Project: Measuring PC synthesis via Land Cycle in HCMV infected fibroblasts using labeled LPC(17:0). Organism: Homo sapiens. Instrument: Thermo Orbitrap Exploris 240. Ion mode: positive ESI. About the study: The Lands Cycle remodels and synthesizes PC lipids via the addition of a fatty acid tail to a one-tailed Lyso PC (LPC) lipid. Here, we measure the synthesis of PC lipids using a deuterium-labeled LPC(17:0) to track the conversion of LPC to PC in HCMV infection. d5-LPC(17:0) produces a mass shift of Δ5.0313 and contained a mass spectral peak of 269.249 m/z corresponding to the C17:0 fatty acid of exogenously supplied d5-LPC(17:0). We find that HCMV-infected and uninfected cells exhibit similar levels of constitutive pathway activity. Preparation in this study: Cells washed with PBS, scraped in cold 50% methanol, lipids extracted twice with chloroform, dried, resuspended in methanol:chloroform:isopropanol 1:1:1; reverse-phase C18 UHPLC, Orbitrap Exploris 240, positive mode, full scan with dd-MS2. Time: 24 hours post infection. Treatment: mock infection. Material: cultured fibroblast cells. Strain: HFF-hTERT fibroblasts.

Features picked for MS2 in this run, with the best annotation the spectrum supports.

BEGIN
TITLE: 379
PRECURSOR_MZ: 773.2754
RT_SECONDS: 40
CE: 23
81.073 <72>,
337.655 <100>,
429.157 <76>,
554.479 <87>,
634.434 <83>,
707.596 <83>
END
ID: No confident match or formula.

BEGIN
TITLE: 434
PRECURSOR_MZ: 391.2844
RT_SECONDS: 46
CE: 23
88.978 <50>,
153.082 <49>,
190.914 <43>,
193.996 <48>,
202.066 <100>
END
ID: No annotation.

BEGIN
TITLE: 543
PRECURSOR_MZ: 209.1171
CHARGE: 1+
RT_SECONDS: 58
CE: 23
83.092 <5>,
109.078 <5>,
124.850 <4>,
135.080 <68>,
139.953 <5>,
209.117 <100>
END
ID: Composition C12H17O3+; not identified further. (p = 0.93).
Peaks:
  135.080 C9H11O+ loss of C3H6O2
  209.117 precursor

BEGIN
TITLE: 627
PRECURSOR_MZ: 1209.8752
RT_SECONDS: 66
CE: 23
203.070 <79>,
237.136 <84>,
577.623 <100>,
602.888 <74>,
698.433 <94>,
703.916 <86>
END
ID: Unassigned.

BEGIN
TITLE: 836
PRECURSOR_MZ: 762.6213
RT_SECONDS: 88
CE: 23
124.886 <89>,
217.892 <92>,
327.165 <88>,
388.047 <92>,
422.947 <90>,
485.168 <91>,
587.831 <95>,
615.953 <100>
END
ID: No annotation.

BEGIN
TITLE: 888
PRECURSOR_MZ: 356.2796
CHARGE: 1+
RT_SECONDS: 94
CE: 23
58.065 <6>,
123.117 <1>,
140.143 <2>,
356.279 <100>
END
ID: C20H38NO4+; most likely C20H37NO4 as [M+H]+. No structure assigned. Likely class: Fatty Acyls. (p = 0.98).
Structure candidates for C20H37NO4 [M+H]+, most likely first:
  COC(=O)CCCCCCCCC(=O)OC1CC(C)(C)NC(C)(C)C1 (in silico), p=11%
  CCC(C)(CC(C)(C)C(=O)OC)C(=O)OC1CC(C)(C)NC(C)(C)C1, p=3%
  something else, p=86%
Peaks:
  58.065 C3H8N+
  123.117 C9H15+
  140.143 C9H18N+
  356.279 precursor

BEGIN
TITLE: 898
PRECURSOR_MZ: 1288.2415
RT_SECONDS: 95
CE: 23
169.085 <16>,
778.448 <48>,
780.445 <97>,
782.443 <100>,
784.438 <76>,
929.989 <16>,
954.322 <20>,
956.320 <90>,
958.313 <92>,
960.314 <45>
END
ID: No confident match or formula.

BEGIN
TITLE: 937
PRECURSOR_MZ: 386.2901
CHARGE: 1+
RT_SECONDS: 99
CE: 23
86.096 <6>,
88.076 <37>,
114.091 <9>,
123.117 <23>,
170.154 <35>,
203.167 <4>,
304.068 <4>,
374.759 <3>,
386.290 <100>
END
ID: Composition C21H40NO5+; not identified further. Likely class: Fatty Acyls. (p = 1.00).
Peaks:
  86.096 C5H12N+
  88.076 C4H10NO+
  114.091 C6H12NO+
  123.117 C9H15+
  170.154 C10H20NO+
  203.167 C14H21N+•
  386.290 precursor

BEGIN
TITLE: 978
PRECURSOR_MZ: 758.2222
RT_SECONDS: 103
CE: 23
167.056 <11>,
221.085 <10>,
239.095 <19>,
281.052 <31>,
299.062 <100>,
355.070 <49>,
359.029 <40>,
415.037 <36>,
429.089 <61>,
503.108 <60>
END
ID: Unassigned.

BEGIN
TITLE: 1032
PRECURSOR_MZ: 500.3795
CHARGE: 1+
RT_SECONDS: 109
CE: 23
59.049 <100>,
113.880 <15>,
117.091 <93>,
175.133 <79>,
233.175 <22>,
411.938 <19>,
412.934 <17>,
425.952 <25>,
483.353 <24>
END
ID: PPG (8), CC(O)COC(C)COC(C)COC(C)COC(C)COC(C)COC(C)COC(C)CO; C24H50O9, [M+NH4]+. No standard was run. Likely class: Organooxygen compounds. (p = 0.91).
Structure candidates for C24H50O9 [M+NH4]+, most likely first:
  PPG (8), CC(O)COC(C)COC(C)COC(C)COC(C)COC(C)COC(C)COC(C)CO, p=91%
  something else, p=9%
Peaks:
  59.049 C3H7O+
  117.091 C6H13O2+
  175.133 C9H19O3+
  233.175 C12H25O4+
  483.353 C24H51O9+ loss of NH3

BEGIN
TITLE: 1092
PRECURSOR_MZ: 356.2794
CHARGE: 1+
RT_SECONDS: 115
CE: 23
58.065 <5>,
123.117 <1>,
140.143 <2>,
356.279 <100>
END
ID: C20H38NO4+; most likely C20H37NO4 as [M+H]+. No structure assigned. Likely class: Fatty Acyls. (p = 0.96).
Peaks:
  58.065 C3H8N+
  123.117 C9H15+
  140.143 C9H18N+
  356.279 precursor

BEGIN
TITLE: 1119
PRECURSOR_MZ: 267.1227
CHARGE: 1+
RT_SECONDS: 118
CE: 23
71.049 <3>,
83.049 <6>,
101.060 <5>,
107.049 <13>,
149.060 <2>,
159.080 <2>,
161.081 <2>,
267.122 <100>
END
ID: Composition C14H19O5+; not identified further. (p = 0.99).
Peaks:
  71.049 C4H7O+
  83.049 C5H7O+
  101.060 C5H9O2+
  107.049 C7H7O+
  149.060 C9H9O2+
  159.080 C11H11O+
  161.081 C7H13O4+
  267.122 precursor
